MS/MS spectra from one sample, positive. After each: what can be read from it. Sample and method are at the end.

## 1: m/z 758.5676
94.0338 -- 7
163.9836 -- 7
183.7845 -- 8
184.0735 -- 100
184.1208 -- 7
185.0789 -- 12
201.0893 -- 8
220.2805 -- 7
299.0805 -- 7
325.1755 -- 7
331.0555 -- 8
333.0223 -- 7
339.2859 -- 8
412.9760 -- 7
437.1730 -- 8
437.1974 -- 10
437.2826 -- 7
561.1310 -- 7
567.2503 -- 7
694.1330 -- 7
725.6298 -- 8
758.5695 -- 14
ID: Fragments are those of a phosphatidylcholine. Mass fits PC 34:2, C42H80NO8P, as [M+H]+. Sum composition; the individual chains are not resolved. Retention 6.4 min.
Fragment ions: 299.0805 = C17H16O3P+; 325.1755 = C14H30O6P+; 339.2859 = C21H39O3+; 758.5695 = C42H81NO8P+ (precursor)

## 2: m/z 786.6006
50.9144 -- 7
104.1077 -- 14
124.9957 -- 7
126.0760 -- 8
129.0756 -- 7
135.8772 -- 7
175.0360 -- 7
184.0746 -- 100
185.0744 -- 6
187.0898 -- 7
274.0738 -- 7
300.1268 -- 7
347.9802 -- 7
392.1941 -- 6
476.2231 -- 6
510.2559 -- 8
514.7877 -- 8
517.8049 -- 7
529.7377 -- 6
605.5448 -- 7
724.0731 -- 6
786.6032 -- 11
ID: PC 36:2, C44H84NO8P, [M+H]+; phosphatidylcholine by its class-specific fragments. Retention 6.8 min.
Fragment ions: 104.1077 = C5H14NO+; 175.0360 = C3H12O6P+; 786.6032 = C44H85NO8P+ (precursor)

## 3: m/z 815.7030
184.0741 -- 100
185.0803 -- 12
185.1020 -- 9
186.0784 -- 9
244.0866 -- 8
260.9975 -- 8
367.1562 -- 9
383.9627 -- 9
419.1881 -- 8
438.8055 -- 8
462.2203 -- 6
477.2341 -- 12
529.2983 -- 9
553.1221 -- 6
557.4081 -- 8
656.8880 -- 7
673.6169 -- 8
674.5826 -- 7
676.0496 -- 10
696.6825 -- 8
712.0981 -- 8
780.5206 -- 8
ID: [M+H]+ of SM 42:1;O2, C47H95N2O6P (rule-based lipid annotation). Retention 7.0 min.
Fragment ions: 674.5826 = C39H81NO5P+

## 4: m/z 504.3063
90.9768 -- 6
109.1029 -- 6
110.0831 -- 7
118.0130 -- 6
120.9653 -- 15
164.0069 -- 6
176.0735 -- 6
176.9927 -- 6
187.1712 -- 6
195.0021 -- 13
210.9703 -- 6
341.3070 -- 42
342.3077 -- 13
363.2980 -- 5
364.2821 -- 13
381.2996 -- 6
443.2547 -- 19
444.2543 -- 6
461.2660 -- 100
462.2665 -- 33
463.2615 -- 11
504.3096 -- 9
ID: The ion is C23H48NNaO7P+. Retention 7.4 min.
Fragment ions: 118.0130 = C3H4NO4+; 164.0069 = C2H8NNaO4P+; 195.0021 = C3H9NaO6P+; 443.2547 = C21H41NaO6P+ loss of C2H7NO; 461.2660 = C21H43NaO7P+ loss of C2H5N; 504.3096 = C23H48NNaO7P+ (precursor)

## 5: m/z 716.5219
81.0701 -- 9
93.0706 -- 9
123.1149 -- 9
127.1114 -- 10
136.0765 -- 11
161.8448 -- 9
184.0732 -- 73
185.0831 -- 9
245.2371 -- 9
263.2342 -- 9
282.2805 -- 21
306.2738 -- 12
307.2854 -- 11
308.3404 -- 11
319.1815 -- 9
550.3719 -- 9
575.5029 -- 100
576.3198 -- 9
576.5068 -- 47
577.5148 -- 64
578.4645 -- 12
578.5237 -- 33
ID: The ion is C39H75NO8P+. Class: Glycerophospholipids. Retention 7.9 min.
Fragment ions: 81.0701 = C6H9+; 93.0706 = C7H9+; 127.1114 = C8H15O+; 136.0765 = C8H10NO+; 263.2342 = C18H31O+; 282.2805 = C18H36NO+; 575.5029 = C37H67O4+; 577.5148 = C37H69O4+

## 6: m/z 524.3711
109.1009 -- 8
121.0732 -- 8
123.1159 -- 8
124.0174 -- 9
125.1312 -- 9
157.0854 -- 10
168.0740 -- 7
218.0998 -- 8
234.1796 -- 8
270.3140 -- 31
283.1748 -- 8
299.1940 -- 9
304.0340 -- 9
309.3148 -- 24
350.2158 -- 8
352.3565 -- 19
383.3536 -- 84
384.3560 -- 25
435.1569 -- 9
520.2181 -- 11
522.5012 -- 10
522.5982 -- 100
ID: LPE 21:0, C26H54NO7P, [M+H]+; lysophosphatidylethanolamine by its class-specific fragments. Retention 8.5 min.
Fragment ions: 109.1009 = C8H13+; 123.1159 = C9H15+; 125.1312 = C9H17+; 157.0854 = C8H13O3+; 270.3140 = C18H40N+; 309.3148 = C21H41O+; 352.3565 = C23H46NO+; 383.3536 = C24H47O3+

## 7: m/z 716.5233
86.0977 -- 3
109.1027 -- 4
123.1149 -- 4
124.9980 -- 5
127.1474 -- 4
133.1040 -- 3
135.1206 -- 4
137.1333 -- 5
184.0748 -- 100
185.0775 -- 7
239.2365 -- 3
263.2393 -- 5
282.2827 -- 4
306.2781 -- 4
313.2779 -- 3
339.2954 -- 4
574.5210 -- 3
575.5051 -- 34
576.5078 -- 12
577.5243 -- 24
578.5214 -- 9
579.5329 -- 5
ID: The ion is C39H75NO8P+. Retention 9.1 min.
Fragment ions: 124.9980 = C2H6O4P+; 137.1333 = C10H17+; 306.2781 = C20H36NO+; 575.5051 = C37H67O4+; 579.5329 = C37H71O4+

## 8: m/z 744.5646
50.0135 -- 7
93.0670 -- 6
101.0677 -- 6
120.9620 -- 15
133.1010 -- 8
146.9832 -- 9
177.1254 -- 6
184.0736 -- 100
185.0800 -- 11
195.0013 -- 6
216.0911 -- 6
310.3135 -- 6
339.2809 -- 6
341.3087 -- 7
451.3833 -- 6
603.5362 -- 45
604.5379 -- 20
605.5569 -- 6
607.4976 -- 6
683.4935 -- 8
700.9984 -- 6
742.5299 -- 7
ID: Unknown. Retention 10.2 min.

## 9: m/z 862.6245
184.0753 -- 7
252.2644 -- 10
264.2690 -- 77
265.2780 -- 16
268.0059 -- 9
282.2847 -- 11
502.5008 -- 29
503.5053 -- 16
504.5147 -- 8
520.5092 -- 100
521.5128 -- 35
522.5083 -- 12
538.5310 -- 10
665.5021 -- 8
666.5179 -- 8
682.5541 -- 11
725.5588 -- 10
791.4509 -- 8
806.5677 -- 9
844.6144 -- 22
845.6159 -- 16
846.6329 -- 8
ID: C46H87NO13, [M+H]+: Hex2Cer 18:1;O2/16:0 or an isomer (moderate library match). Double-bond positions are not determined. Retention 10.4 min.
Fragment ions: 264.2690 = C18H34N+; 502.5008 = C34H64NO+; 504.5147 = C34H66NO+; 520.5092 = C34H66NO2+; 844.6144 = C46H86NO12+ loss of H2O

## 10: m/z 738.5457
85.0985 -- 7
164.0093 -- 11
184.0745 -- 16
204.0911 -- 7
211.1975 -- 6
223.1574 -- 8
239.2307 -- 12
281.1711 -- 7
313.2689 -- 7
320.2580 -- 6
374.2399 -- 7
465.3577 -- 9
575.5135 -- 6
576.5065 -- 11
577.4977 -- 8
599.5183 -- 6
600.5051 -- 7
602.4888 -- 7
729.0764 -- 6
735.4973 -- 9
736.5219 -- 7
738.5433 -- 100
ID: [M+H]+ of PC O-34:5, C42H76NO7P (rule-based lipid annotation). Retention 10.6 min.
Fragment ions: 164.0093 = C4H7NO4P+; 320.2580 = C20H34NO2+; 576.5065 = C33H71NO4P+; 600.5051 = C35H71NO4P+; 738.5433 = C42H77NO7P+ (precursor)

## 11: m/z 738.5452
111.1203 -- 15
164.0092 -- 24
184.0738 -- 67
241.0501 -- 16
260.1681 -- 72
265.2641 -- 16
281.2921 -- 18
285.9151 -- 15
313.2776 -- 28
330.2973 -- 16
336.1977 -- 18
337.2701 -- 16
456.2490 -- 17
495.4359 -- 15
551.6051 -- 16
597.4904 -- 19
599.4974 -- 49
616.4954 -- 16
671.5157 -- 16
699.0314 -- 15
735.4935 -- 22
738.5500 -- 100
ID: Lipid: PC O-34:5 (C42H76NO7P, [M+H]+). Retention 10.8 min.
Fragment ions: 164.0092 = C4H7NO4P+; 241.0501 = C14H9O4+; 330.2973 = C19H40NO3+; 337.2701 = C21H37O3+; 456.2490 = C23H39NO6P+; 495.4359 = C31H59O4+; 597.4904 = C39H65O4+

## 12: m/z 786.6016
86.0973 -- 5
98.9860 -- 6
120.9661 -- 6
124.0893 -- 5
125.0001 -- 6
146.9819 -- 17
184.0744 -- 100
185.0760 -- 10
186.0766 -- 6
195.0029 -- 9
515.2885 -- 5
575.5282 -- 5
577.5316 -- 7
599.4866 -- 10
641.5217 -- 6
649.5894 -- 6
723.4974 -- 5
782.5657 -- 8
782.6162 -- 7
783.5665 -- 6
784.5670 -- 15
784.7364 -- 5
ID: The ion is C44H85NO8P+. Class: Glycerophospholipids. Retention 11.3 min.
Fragment ions: 86.0973 = C5H12N+; 125.0001 = C2H6O4P+; 641.5217 = C38H74O5P+; 649.5894 = C38H82O5P+

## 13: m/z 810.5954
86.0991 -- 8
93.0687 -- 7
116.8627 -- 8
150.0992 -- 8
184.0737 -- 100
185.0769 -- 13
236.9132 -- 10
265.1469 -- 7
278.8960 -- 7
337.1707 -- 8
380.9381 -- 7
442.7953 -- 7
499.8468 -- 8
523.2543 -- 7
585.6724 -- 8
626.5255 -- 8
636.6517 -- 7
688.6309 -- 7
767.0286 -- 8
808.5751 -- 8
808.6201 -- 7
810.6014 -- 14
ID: Level 3: PC 38:4 | C46H84NO8P | [M+H]+. Retention 13.4 min.
Fragment ions: 93.0687 = C7H9+; 810.6014 = C46H85NO8P+ (precursor)

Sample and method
Source given for the study: Homo sapiens
Mass spectrometer: maXis
Preparation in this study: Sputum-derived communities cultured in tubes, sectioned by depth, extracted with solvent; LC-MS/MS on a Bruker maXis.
Treatment: untreated
Material: sputum culture section
Data set: 3D WinCF Tubes
MassIVE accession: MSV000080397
